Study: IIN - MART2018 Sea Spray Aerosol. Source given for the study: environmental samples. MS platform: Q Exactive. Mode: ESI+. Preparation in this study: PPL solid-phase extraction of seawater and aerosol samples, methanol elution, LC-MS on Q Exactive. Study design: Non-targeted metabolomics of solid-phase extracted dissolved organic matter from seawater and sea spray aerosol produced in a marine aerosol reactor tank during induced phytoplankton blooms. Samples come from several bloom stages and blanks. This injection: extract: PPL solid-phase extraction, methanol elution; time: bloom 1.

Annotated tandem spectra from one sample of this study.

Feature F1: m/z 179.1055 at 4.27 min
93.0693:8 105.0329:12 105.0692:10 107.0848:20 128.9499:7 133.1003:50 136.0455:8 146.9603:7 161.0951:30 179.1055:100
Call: Composition C11H15O2+; not identified further. (p = 1.00).
Assigned peaks: m/z 93.0693 C7H9+ (loss of C4H6O2); m/z 105.0329 C7H5O+ (loss of C4H10O); m/z 105.0692 C8H9+ (loss of C3H6O2); m/z 107.0848 C8H11+ (loss of C3H4O2); m/z 133.1003 C10H13+ (loss of CH2O2); m/z 161.0951 C11H13O+ (loss of H2O); m/z 179.1055 precursor

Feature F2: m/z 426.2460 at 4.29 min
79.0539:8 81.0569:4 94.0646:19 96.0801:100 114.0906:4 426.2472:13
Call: The ion is best explained as C22H36NO7+.
Assigned peaks: m/z 79.0539 C6H7+; m/z 426.2472 precursor

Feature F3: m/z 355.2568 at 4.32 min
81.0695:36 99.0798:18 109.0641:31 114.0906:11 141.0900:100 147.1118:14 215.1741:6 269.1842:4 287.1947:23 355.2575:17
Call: C19H35N2O4+; most likely C19H34N2O4 as [M+H]+. No structure assigned. (p = 0.96).
Assigned peaks: m/z 81.0695 C6H9+; m/z 99.0798 C6H11O+; m/z 109.0641 C7H9O+; m/z 114.0906 C6H12NO+; m/z 141.0900 C8H13O2+; m/z 147.1118 C6H15N2O2+; m/z 215.1741 C11H23N2O2+ (loss of C8H12O2); m/z 287.1947 C14H27N2O4+ (loss of C5H8); m/z 355.2575 precursor

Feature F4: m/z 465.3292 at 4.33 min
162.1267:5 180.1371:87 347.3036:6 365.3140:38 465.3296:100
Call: Precursor ion composition C26H45N2O5+; no structure assigned.
Assigned peaks: m/z 162.1267 C11H16N+; m/z 180.1371 C11H18NO+; m/z 347.3036 C22H39N2O+ (loss of C4H6O4); m/z 365.3140 C22H41N2O2+ (loss of C4H4O3); m/z 465.3296 precursor

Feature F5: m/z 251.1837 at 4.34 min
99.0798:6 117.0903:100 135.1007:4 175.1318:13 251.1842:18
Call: C12H27O5+; most likely C12H26O5 as [M+H]+. No structure assigned. (p = 1.00).
Possible structures for C12H26O5 [M+H]+ (probability): 0.29 CC(O)COCC(C)OC(C)COCC(C)O; 0.18 Tetrapropylene glycol, CC(O)COC(C)COC(C)COC(C)CO; 0.17 CC(O)COC(C)COCC(C)OCC(C)O; 0.09 1-[2-[2-(2-hydroxypropoxy)propoxy]propoxy]propan-2-ol, CC(O)COCC(C)OCC(C)OCC(C)O; 0.09 3-[3-[3-(3-hydroxypropoxy)propoxy]propoxy]propan-1-ol, OCCCOCCCOCCCOCCCO; 0.18 something else
Assigned peaks: m/z 99.0798 C6H11O+ (loss of C6H16O4); m/z 117.0903 C6H13O2+ (loss of C6H14O3); m/z 135.1007 C6H15O3+ (loss of C6H12O2); m/z 175.1318 C9H19O3+ (loss of C3H8O2); m/z 251.1842 precursor

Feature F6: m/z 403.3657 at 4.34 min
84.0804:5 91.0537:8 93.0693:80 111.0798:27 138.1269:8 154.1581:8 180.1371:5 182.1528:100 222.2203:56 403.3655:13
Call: Tentative composition C26H47N2O+. (p = 0.64).
Assigned peaks: m/z 84.0804 C5H10N+; m/z 91.0537 C7H7+; m/z 93.0693 C7H9+; m/z 111.0798 C7H11O+; m/z 138.1269 C9H16N+; m/z 154.1581 C10H20N+; m/z 180.1371 C11H18NO+; m/z 182.1528 C11H20NO+; m/z 222.2203 C15H28N+ (loss of C11H19NO); m/z 403.3655 precursor

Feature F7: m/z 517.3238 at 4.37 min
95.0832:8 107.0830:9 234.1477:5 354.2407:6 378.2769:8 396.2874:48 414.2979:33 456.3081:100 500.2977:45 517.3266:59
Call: Composition C29H45N2O6+; not identified further. (p = 0.99).
Assigned peaks: m/z 234.1477 C14H20NO2+; m/z 354.2407 C23H32NO2+ (loss of C6H13NO4); m/z 378.2769 C26H36NO+ (loss of C3H9NO5); m/z 396.2874 C26H38NO2+ (loss of C3H7NO4); m/z 414.2979 C26H40NO3+ (loss of C3H5NO3); m/z 456.3081 C28H42NO4+ (loss of CH3NO2); m/z 500.2977 C29H42NO6+ (loss of NH3); m/z 517.3266 precursor

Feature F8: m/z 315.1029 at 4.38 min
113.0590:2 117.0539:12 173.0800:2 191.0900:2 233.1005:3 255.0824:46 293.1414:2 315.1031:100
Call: C12H20NaO8+; most likely C12H20O8 as [M+Na]+. No structure assigned. (p = 0.99).
Possible structures for C12H20O8 [M+Na]+ (probability): 0.33 [3-(2,3-diacetyloxypropoxy)-2-hydroxypropyl] acetate, CC(=O)OCC(O)COCC(COC(C)=O)OC(C)=O; 0.16 CC(=O)OCC(COCC(CO)OC(C)=O)OC(C)=O; 0.09 [2-(2,3-diacetyloxypropoxy)-3-hydroxypropyl] acetate, CC(=O)OCC(CO)OCC(COC(C)=O)OC(C)=O; 0.03 [3-acetyloxy-2-(2-acetyloxy-1-methoxyethoxy)propyl] acetate, COC(COC(C)=O)OC(COC(C)=O)COC(C)=O; 0.39 something else
Assigned peaks: m/z 117.0539 C5H9O3+ (loss of C7H11NaO5); m/z 173.0800 C8H13O4+ (loss of C4H7NaO4); m/z 233.1005 C10H17O6+ (loss of C2H3NaO2); m/z 255.0824 C10H16NaO6+ (loss of C2H4O2); m/z 315.1031 precursor

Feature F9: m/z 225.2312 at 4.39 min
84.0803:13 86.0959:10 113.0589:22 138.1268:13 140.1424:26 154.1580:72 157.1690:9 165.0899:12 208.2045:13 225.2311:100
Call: C14H29N2+; most likely C14H28N2 as [M+H]+. No structure assigned. (p = 0.91).
Assigned peaks: m/z 84.0803 C5H10N+ (loss of C9H19N); m/z 86.0959 C5H12N+ (loss of C9H17N); m/z 138.1268 C9H16N+ (loss of C5H13N); m/z 140.1424 C9H18N+ (loss of C5H11N); m/z 154.1580 C10H20N+ (loss of C4H9N); m/z 157.1690 C9H21N2+ (loss of C5H8); m/z 208.2045 C14H26N+ (loss of NH3); m/z 225.2311 precursor

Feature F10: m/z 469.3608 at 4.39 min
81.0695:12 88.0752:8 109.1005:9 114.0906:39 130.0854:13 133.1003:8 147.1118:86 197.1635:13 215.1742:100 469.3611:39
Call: C26H49N2O5+; most likely C26H48N2O5 as [M+H]+. No structure assigned. (p = 0.92).
Assigned peaks: m/z 81.0695 C6H9+; m/z 88.0752 C4H10NO+; m/z 109.1005 C8H13+; m/z 114.0906 C6H12NO+; m/z 130.0854 C6H12NO2+; m/z 133.1003 C10H13+; m/z 147.1118 C6H15N2O2+; m/z 197.1635 C11H21N2O+; m/z 215.1742 C11H23N2O2+; m/z 469.3611 precursor

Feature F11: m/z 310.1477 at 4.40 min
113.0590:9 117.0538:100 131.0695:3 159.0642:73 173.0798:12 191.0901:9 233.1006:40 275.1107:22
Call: C12H24NO8+; most likely C12H20O8 as [M+NH4]+. No structure assigned. (p = 0.99).
Possible structures for C12H20O8 [M+NH4]+ (probability): 0.23 [3-(2,3-diacetyloxypropoxy)-2-hydroxypropyl] acetate, CC(=O)OCC(O)COCC(COC(C)=O)OC(C)=O; 0.21 CC(=O)OCC(COCC(CO)OC(C)=O)OC(C)=O; 0.56 something else
Assigned peaks: m/z 113.0590 C6H9O2+ (loss of C6H15NO6); m/z 117.0538 C5H9O3+ (loss of C7H15NO5); m/z 159.0642 C7H11O4+ (loss of C5H13NO4); m/z 173.0798 C8H13O4+ (loss of C4H11NO4); m/z 191.0901 C8H15O5+ (loss of C4H9NO3); m/z 233.1006 C10H17O6+ (loss of C2H7NO2); m/z 275.1107 C12H19O7+ (loss of H2O + NH3)

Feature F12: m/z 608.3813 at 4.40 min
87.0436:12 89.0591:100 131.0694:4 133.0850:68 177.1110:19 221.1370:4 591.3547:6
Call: Formula C26H54O14, ion [M+NH4]+. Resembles HO-PEG13-OH (O(CCOCCOCCO)CCOCCOCCOCCOCCOCCOCCOCCOCCOCCO) but not peak for peak; possibly an isomer.
Assigned peaks: m/z 87.0436 C4H7O2+; m/z 89.0591 C4H9O2+; m/z 133.0850 C6H13O3+; m/z 177.1110 C8H17O4+; m/z 221.1370 C10H21O5+; m/z 591.3547 C26H55O14+ (loss of NH3)

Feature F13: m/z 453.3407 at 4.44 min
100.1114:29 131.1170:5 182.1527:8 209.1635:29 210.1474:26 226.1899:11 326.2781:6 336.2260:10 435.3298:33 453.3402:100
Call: Composition C24H45N4O4+; not identified further. (p = 1.00).
Assigned peaks: m/z 100.1114 C6H14N+; m/z 131.1170 C6H15N2O+; m/z 182.1527 C11H20NO+; m/z 209.1635 C12H21N2O+; m/z 210.1474 C12H20NO2+; m/z 226.1899 C12H24N3O+; m/z 326.2781 C18H36N3O2+ (loss of C6H9NO2); m/z 336.2260 C18H30N3O3+ (loss of C6H15NO); m/z 435.3298 C24H43N4O3+ (loss of H2O); m/z 453.3402 precursor

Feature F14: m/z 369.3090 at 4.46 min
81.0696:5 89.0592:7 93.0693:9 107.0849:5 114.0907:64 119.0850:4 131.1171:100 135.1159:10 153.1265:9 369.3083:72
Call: Formula only (level 4): ion C21H41N2O3+; adduct uncertain.
Assigned peaks: m/z 81.0696 C6H9+; m/z 93.0693 C7H9+; m/z 107.0849 C8H11+; m/z 114.0907 C6H12NO+; m/z 131.1171 C6H15N2O+; m/z 135.1159 C10H15+; m/z 153.1265 C10H17O+; m/z 369.3083 precursor

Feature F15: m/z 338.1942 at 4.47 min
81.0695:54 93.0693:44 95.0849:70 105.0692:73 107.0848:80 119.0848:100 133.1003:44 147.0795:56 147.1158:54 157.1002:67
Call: Tentative composition C18H28NO5+. (p = 0.79).
Assigned peaks: m/z 81.0695 C6H9+; m/z 93.0693 C7H9+; m/z 95.0849 C7H11+; m/z 105.0692 C8H9+; m/z 107.0848 C8H11+; m/z 119.0848 C9H11+; m/z 133.1003 C10H13+; m/z 147.0795 C10H11O+ (loss of C8H17NO4); m/z 147.1158 C11H15+ (loss of C7H13NO5); m/z 157.1002 C12H13+ (loss of C6H15NO5)

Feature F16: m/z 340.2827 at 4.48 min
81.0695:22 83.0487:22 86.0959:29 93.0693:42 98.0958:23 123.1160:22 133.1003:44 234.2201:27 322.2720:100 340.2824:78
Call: C20H38NO3+; most likely C20H37NO3 as [M+H]+. No structure assigned. (p = 0.96).
Assigned peaks: m/z 81.0695 C6H9+; m/z 83.0487 C5H7O+; m/z 86.0959 C5H12N+; m/z 93.0693 C7H9+; m/z 98.0958 C6H12N+; m/z 123.1160 C9H15+; m/z 133.1003 C10H13+; m/z 234.2201 C16H28N+ (loss of C4H10O3); m/z 322.2720 C20H36NO2+ (loss of H2O); m/z 340.2824 precursor

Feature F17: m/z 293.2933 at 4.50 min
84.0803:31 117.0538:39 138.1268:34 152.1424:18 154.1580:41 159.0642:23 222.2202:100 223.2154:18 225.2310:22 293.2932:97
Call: Composition C19H37N2+; not identified further. (p = 1.00).
Assigned peaks: m/z 84.0803 C5H10N+; m/z 138.1268 C9H16N+ (loss of C10H21N); m/z 152.1424 C10H18N+ (loss of C9H19N); m/z 154.1580 C10H20N+ (loss of C9H17N); m/z 222.2202 C15H28N+ (loss of C4H9N); m/z 223.2154 C14H27N2+ (loss of C5H10); m/z 225.2310 C14H29N2+ (loss of C5H8); m/z 293.2932 precursor

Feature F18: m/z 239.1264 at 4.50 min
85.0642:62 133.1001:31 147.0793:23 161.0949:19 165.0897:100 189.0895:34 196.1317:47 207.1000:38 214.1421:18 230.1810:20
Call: Composition C13H19O4+; not identified further. (p = 1.00).
Assigned peaks: m/z 85.0642 C5H9O+ (loss of C8H10O3); m/z 133.1001 C10H13+ (loss of C3H6O4); m/z 147.0793 C10H11O+ (loss of C3H8O3); m/z 161.0949 C11H13O+ (loss of C2H6O3); m/z 165.0897 C10H13O2+ (loss of C3H6O2); m/z 189.0895 C12H13O2+ (loss of CH6O2); m/z 207.1000 C12H15O3+ (loss of CH4O)

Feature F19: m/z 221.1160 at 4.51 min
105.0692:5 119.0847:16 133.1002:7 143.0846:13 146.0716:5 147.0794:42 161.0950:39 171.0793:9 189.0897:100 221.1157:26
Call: Composition C13H17O3+; not identified further. (p = 1.00).
Assigned peaks: m/z 105.0692 C8H9+ (loss of C5H8O3); m/z 119.0847 C9H11+ (loss of C4H6O3); m/z 133.1002 C10H13+ (loss of C3H4O3); m/z 143.0846 C11H11+ (loss of C2H6O3); m/z 147.0794 C10H11O+ (loss of C3H6O2); m/z 161.0950 C11H13O+ (loss of C2H4O2); m/z 171.0793 C12H11O+ (loss of CH6O2); m/z 189.0897 C12H13O2+ (loss of CH4O); m/z 221.1157 precursor

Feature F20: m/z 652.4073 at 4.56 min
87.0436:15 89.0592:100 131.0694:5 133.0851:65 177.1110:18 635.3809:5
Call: C28H58O15, [M+NH4]+: HO-PEG14-OH or an isomer (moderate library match). OCCOCCOCCOCCOCCOCCOCCOCCOCCOCCOCCOCCOCCOCCO.
Assigned peaks: m/z 87.0436 C4H7O2+; m/z 89.0592 C4H9O2+; m/z 131.0694 C6H11O3+; m/z 133.0851 C6H13O3+; m/z 177.1110 C8H17O4+

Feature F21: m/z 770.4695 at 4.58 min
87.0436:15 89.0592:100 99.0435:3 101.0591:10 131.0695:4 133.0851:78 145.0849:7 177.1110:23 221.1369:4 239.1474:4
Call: C33H72NO18+; most likely C33H68O18 as [M+NH4]+. No structure assigned. (p = 0.90).
Possible structures for C33H68O18 [M+NH4]+ (probability): 0.13 OCCOCCOCCOCCOCCOCC(COCCOCCOCCOCCOCCO)OCCOCCOCCOCCOCCO; 0.87 something else
Assigned peaks: m/z 87.0436 C4H7O2+; m/z 89.0592 C4H9O2+; m/z 101.0591 C5H9O2+; m/z 131.0695 C6H11O3+; m/z 133.0851 C6H13O3+; m/z 145.0849 C7H13O3+; m/z 177.1110 C8H17O4+; m/z 221.1369 C10H21O5+

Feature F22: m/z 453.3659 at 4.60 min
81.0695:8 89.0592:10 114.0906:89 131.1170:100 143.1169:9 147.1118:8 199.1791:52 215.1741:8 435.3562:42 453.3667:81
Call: C26H49N2O4+; most likely C26H48N2O4 as [M+H]+. No structure assigned. (p = 0.72).
Assigned peaks: m/z 81.0695 C6H9+; m/z 114.0906 C6H12NO+; m/z 131.1170 C6H15N2O+; m/z 143.1169 C7H15N2O+; m/z 147.1118 C6H15N2O2+; m/z 199.1791 C11H23N2O+; m/z 215.1741 C11H23N2O2+; m/z 435.3562 C26H47N2O3+ (loss of H2O); m/z 453.3667 precursor

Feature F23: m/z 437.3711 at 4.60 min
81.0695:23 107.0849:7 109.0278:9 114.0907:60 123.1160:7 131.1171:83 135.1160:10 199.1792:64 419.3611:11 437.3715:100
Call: Tentative composition C26H49N2O3+. (p = 0.52).
Assigned peaks: m/z 81.0695 C6H9+; m/z 107.0849 C8H11+; m/z 109.0278 C6H5O2+; m/z 114.0907 C6H12NO+; m/z 123.1160 C9H15+; m/z 131.1171 C6H15N2O+; m/z 135.1160 C10H15+; m/z 199.1792 C11H23N2O+; m/z 419.3611 C26H47N2O2+ (loss of H2O); m/z 437.3715 precursor

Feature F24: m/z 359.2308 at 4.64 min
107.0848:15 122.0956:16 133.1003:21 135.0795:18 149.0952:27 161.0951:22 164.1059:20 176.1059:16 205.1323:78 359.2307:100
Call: Composition C21H31N2O3+; not identified further. (p = 0.93).
Assigned peaks: m/z 107.0848 C8H11+; m/z 122.0956 C8H12N+; m/z 133.1003 C10H13+; m/z 135.0795 C9H11O+; m/z 149.0952 C10H13O+; m/z 161.0951 C11H13O+ (loss of C10H18N2O2); m/z 164.1059 C10H14NO+ (loss of C11H17NO2); m/z 176.1059 C11H14NO+ (loss of C10H17NO2); m/z 205.1323 C12H17N2O+ (loss of C9H14O2); m/z 359.2307 precursor

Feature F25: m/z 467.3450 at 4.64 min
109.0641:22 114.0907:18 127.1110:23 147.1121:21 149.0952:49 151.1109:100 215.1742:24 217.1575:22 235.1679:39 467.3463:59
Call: Tentative composition C26H47N2O5+. (p = 0.77).
Assigned peaks: m/z 109.0641 C7H9O+; m/z 114.0907 C6H12NO+; m/z 127.1110 C8H15O+; m/z 147.1121 C6H15N2O2+; m/z 149.0952 C10H13O+; m/z 151.1109 C10H15O+; m/z 215.1742 C11H23N2O2+; m/z 217.1575 C15H21O+; m/z 235.1679 C15H23O2+; m/z 467.3463 precursor

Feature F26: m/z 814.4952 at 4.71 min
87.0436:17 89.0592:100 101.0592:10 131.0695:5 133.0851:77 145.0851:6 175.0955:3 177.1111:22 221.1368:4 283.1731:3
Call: C35H76NO19+; most likely C35H72O19 as [M+NH4]+. No structure assigned. (p = 0.90).
Possible structures for C35H72O19 [M+NH4]+ (probability): 0.08 OCCOCCOCCOCCOCCOCCOCCOCCOCCOCCOCCOCCOCCOCCOCCOCCOCC(O)CO (in silico); 0.05 OCCOCCOCCOCCOCC(COCCOCCOCCO)(COCCOCCOCCOCCO)COCCOCCOCCOCCO; 0.87 something else
Assigned peaks: m/z 87.0436 C4H7O2+; m/z 89.0592 C4H9O2+; m/z 101.0592 C5H9O2+; m/z 131.0695 C6H11O3+; m/z 133.0851 C6H13O3+; m/z 145.0851 C7H13O3+; m/z 177.1111 C8H17O4+

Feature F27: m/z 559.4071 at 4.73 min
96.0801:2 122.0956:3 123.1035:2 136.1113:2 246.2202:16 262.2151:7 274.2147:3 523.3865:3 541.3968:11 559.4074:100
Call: Composition C33H55N2O5+; not identified further. (p = 0.99).
Assigned peaks: m/z 96.0801 C6H10N+; m/z 122.0956 C8H12N+; m/z 136.1113 C9H14N+; m/z 246.2202 C17H28N+; m/z 262.2151 C17H28NO+; m/z 274.2147 C18H28NO+; m/z 523.3865 C33H51N2O3+ (loss of 2 H2O); m/z 541.3968 C33H53N2O4+ (loss of H2O); m/z 559.4074 precursor

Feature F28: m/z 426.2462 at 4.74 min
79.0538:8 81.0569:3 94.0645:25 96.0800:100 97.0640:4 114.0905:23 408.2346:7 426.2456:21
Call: Tentative composition C22H36NO7+. Another ion of the same compound would help confirm this. (p = 0.59).
Assigned peaks: m/z 79.0538 C6H7+; m/z 94.0645 C6H8N+; m/z 96.0800 C6H10N+; m/z 97.0640 C6H9O+; m/z 114.0905 C6H12NO+; m/z 408.2346 C22H34NO6+ (loss of H2O); m/z 426.2456 precursor

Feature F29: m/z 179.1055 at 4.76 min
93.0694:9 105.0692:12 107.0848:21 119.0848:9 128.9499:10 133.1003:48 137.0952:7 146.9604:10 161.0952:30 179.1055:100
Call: Composition C11H15O2+; not identified further. (p = 1.00).
Assigned peaks: m/z 93.0694 C7H9+ (loss of C4H6O2); m/z 105.0692 C8H9+ (loss of C3H6O2); m/z 107.0848 C8H11+ (loss of C3H4O2); m/z 119.0848 C9H11+ (loss of C2H4O2); m/z 133.1003 C10H13+ (loss of CH2O2); m/z 137.0952 C9H13O+ (loss of C2H2O); m/z 161.0952 C11H13O+ (loss of H2O); m/z 179.1055 precursor

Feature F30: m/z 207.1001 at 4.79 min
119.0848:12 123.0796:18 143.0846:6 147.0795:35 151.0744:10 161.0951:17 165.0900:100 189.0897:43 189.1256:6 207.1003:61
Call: C12H15O3+; most likely C12H14O3 as [M+H]+. No structure assigned. (p = 0.97).
Assigned peaks: m/z 119.0848 C9H11+ (loss of C3H4O3); m/z 123.0796 C8H11O+ (loss of C4H4O2); m/z 143.0846 C11H11+ (loss of CH2O2 + H2O); m/z 147.0795 C10H11O+ (loss of C2H4O2); m/z 151.0744 C9H11O2+ (loss of C3H4O); m/z 161.0951 C11H13O+ (loss of CH2O2); m/z 165.0900 C10H13O2+ (loss of C2H2O); m/z 189.0897 C12H13O2+ (loss of H2O); m/z 207.1003 precursor

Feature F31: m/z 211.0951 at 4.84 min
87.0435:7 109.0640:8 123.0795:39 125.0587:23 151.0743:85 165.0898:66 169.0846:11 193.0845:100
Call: C11H15O4+; most likely C11H14O4 as [M+H]+. No structure assigned. Class: Phenylpropanoic acids. (p = 0.95).
Possible structures for C11H14O4 [M+H]+ (probability): 0.38 3-(3,5-dimethoxyphenyl)propanoic acid, COc1cc(CCC(=O)O)cc(OC)c1; 0.62 something else
Assigned peaks: m/z 87.0435 C4H7O2+ (loss of C7H8O2); m/z 109.0640 C7H9O+ (loss of C4H6O3); m/z 123.0795 C8H11O+ (loss of C3H4O3); m/z 125.0587 C7H9O2+ (loss of C4H6O2); m/z 151.0743 C9H11O2+ (loss of C2H4O2); m/z 165.0898 C10H13O2+ (loss of CH2O2); m/z 169.0846 C9H13O3+ (loss of C2H2O); m/z 193.0845 C11H13O3+ (loss of H2O)

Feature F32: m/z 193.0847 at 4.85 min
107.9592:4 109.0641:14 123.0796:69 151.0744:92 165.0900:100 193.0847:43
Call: Composition C11H13O3+; not identified further. (p = 1.00).
Assigned peaks: m/z 109.0641 C7H9O+ (loss of C4H4O2); m/z 123.0796 C8H11O+ (loss of C3H2O2); m/z 151.0744 C9H11O2+ (loss of C2H2O); m/z 165.0900 C10H13O2+ (loss of CO); m/z 193.0847 precursor

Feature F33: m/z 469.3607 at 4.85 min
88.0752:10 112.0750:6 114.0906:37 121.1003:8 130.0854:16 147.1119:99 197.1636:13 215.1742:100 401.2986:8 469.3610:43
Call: C26H49N2O5+; most likely C26H48N2O5 as [M+H]+. No structure assigned. (p = 0.92).
Assigned peaks: m/z 88.0752 C4H10NO+; m/z 112.0750 C6H10NO+; m/z 114.0906 C6H12NO+; m/z 121.1003 C9H13+; m/z 130.0854 C6H12NO2+; m/z 147.1119 C6H15N2O2+; m/z 197.1636 C11H21N2O+; m/z 215.1742 C11H23N2O2+; m/z 401.2986 C21H41N2O5+ (loss of C5H8); m/z 469.3610 precursor

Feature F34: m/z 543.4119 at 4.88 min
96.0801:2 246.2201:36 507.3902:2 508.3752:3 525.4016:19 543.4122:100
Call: Composition C33H55N2O4+; not identified further. (p = 0.99).
Assigned peaks: m/z 96.0801 C6H10N+; m/z 246.2201 C17H28N+; m/z 507.3902 C33H51N2O2+ (loss of 2 H2O); m/z 508.3752 C33H50NO3+ (loss of H2O + NH3); m/z 525.4016 C33H53N2O3+ (loss of H2O); m/z 543.4122 precursor

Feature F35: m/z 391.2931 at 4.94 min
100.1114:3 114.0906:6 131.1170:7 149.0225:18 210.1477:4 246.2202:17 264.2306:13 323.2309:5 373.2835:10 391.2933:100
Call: Tentative composition C23H39N2O3+. (p = 0.75).
Assigned peaks: m/z 100.1114 C6H14N+; m/z 114.0906 C6H12NO+; m/z 131.1170 C6H15N2O+; m/z 149.0225 C8H5O3+; m/z 210.1477 C12H20NO2+ (loss of C11H19NO); m/z 246.2202 C17H28N+ (loss of C6H11NO3); m/z 264.2306 C17H30NO+ (loss of C6H9NO2); m/z 323.2309 C18H31N2O3+ (loss of C5H8); m/z 373.2835 C23H37N2O2+ (loss of H2O); m/z 391.2933 precursor

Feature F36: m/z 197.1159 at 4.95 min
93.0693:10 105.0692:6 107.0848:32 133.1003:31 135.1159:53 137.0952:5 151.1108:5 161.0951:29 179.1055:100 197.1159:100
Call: Putatively Loliolide (C11H16O3, [M+H]+): CC1(C)CC(O)CC2(C)OC(=O)C=C12.
Assigned peaks: m/z 93.0693 C7H9+ (loss of C4H8O3); m/z 105.0692 C8H9+ (loss of C3H8O3); m/z 107.0848 C8H11+ (loss of C3H6O3); m/z 133.1003 C10H13+ (loss of CH2O2 + H2O); m/z 135.1159 C10H15+ (loss of CH2O3); m/z 137.0952 C9H13O+ (loss of C2H4O2); m/z 151.1108 C10H15O+ (loss of CH2O2); m/z 161.0951 C11H13O+ (loss of 2 H2O); m/z 179.1055 C11H15O2+ (loss of H2O); m/z 197.1159 precursor

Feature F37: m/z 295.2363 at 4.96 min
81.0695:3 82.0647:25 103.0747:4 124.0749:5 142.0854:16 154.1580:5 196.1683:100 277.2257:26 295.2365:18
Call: Composition C17H31N2O2+; not identified further. (p = 0.98).
Assigned peaks: m/z 82.0647 C5H8N+; m/z 124.0749 C7H10NO+ (loss of C10H21NO); m/z 142.0854 C7H12NO2+ (loss of C10H19N); m/z 154.1580 C10H20N+ (loss of C7H11NO2); m/z 196.1683 C12H22NO+ (loss of C5H9NO); m/z 277.2257 C17H29N2O+ (loss of H2O); m/z 295.2365 precursor

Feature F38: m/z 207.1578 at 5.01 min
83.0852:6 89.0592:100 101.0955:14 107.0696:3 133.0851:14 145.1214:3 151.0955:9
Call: Composition C10H23O4+; not identified further. (p = 1.00).
Assigned peaks: m/z 83.0852 C6H11+ (loss of C4H12O4); m/z 89.0592 C4H9O2+ (loss of C6H14O2); m/z 101.0955 C6H13O+ (loss of C4H10O3); m/z 133.0851 C6H13O3+ (loss of C4H10O); m/z 151.0955 C6H15O4+ (loss of C4H8)
